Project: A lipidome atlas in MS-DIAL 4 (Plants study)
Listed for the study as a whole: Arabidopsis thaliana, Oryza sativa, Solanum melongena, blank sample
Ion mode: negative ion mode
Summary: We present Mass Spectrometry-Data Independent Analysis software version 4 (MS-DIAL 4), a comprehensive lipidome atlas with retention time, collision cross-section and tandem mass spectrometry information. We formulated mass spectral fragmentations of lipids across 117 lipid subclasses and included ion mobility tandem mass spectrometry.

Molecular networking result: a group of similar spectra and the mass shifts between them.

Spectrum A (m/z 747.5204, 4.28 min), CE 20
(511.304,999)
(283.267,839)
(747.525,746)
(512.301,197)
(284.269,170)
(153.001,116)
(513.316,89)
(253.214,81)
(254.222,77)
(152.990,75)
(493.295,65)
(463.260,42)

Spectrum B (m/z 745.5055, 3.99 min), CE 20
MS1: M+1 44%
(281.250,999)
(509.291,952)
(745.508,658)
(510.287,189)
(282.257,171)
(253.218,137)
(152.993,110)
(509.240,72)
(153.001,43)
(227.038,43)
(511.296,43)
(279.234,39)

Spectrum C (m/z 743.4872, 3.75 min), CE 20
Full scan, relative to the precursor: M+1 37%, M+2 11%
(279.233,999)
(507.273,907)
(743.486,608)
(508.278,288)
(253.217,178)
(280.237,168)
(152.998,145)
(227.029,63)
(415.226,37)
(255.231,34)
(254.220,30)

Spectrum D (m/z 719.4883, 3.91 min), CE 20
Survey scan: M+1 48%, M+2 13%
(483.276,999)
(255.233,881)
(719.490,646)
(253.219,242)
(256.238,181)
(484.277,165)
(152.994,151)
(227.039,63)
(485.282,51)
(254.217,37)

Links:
C vs D: delta m/z 23.999, +C2
B vs D: delta m/z 26.017, +C2H2
A vs D: delta m/z 28.032, +C2H4

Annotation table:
D: Ion C38H72O10P-, likely [M-H]- of C38H73O10P; structure open.
C: Ion formula C40H72O10P-; adduct and structure open. Estimated probability 1.00.
B: Ion formula probably C40H74O10P-.
A: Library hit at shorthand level: PG 34:1 | C40H77O10P | [M-H]-.
